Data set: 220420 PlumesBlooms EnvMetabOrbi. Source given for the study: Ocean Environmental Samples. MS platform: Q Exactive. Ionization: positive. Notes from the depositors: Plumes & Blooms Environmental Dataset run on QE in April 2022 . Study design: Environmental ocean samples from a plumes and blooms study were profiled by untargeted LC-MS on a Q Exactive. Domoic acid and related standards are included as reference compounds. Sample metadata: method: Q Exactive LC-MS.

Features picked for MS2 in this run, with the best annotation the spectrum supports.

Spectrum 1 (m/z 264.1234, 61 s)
111.0448/0.014(C6H7O2+) 128.0708/0.017(C6H10NO2+) 160.1116/0.013(C11H14N+) 170.0820/0.014(C8H12NO3+ (C6H6O lost)) 197.0806/0.014(C10H13O4+ (C4H5N lost)) 202.1226/0.022(C13H16NO+ (CH2O3 lost)) 203.9478/0.024 204.1024/0.023(C12H14NO2+ (C2H4O2 lost)) 218.1175/0.043(C13H16NO2+ (CH2O2 lost)) 228.1021/0.014(C14H14NO2+ (2 H2O lost)) 246.1122/0.054(C14H16NO3+ (H2O lost)) 246.1507/0.019 247.1111/0.013 264.1237/1.000(C14H18NO4+ (precursor))
Assignment: The ion is C14H18NO4+. (p = 0.94)

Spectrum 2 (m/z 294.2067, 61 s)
161.0964/0.354(C11H13O+) 165.0549/0.170(C9H9O3+) 175.1120/0.078(C12H15O+) 179.1071/0.065(C11H15O2+) 203.1067/0.415 221.1175/1.000(C13H17O3+ (C4H11N lost)) 234.1131/0.032 249.1236/0.046 262.1292/0.041 276.1245/0.064 276.1605/0.059 277.1177/0.069 277.1796/0.046(C17H25O3+ (NH3 lost)) 294.2068/0.789(C17H28NO3+ (precursor))
Assignment: The ion is C17H28NO3+. (p = 1.00)

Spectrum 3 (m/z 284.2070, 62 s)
87.0441/0.049(C4H7O2+) 89.0598/0.689(C4H9O2+) 99.0439/0.049(C5H7O2+) 103.0391/0.093(C4H7O3+) 133.0860/0.542(C6H13O3+) 151.0970/0.067(C6H15O4+) 177.1124/0.067 195.1238/0.056(C8H19O5+ (C4H11NO lost)) 221.1014/0.038 238.1081/0.044 239.1493/1.000(C10H23O6+ (C2H7N lost)) 248.1015/0.048 266.1003/0.067 267.0970/0.062
Assignment: C12H30NO6+; most likely C12H26O6 as [M+NH4]+. No structure assigned. Class: Organooxygen compounds. (p = 0.90).
Ranked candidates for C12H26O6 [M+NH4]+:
- 3,6,9,12,15-Pentaoxaheptadecan-1-ol, CCOCCOCCOCCOCCOCCO, p=0.41
- not listed, p=0.59

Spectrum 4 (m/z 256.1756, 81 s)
89.0598/1.000(C4H9O2+ (*CCOCCO)) 133.0860/0.717(C6H13O3+ (*CCOCCOCCO)) 151.0968/0.060(C6H15O4+ (*OCCOCCOCCO)) 177.1122/0.096(C8H17O4+ (*CCOCCOCCOCCO)) 195.1230/0.049(C8H19O5+ (*OCCOCCOCCOCCO)) 239.1491/0.798(C10H23O6+ (NH3 lost))
Assignment: C10H22O6, seen as [M+NH4]+; assigned to pentaethylene glycol, OCCOCCOCCOCCOCCO. Class: Organooxygen compounds. (p = 0.91).
Ranked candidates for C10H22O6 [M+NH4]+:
- pentaethylene glycol, OCCOCCOCCOCCOCCO, p=0.91
- not listed, p=0.09

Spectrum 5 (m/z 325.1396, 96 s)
209.1173/0.368(C12H17O3+) 219.1013/0.063(C13H15O3+) 237.1123/0.335(C13H17O4+ (C2H4N2O2 lost)) 261.1230/0.083(C14H17N2O3+ (CH2O2 + H2O lost)) 262.1083/0.080(C14H16NO4+ (CH5NO2 lost)) 269.1384/0.075(C14H21O5+ (CN2O lost)) 279.1342/0.130(C14H19N2O4+ (CH2O2 lost)) 280.1249/0.106 289.1178/0.099(C15H17N2O4+ (2 H2O lost)) 290.1040/0.068 307.0923/0.133 307.1289/0.398(C15H19N2O5+ (H2O lost)) 308.1181/0.141 325.1407/1.000(C15H21N2O6+ (precursor))
Assignment: C15H21N2O6+; most likely C15H20N2O6 as [M+H]+. No structure assigned. (p = 0.82)
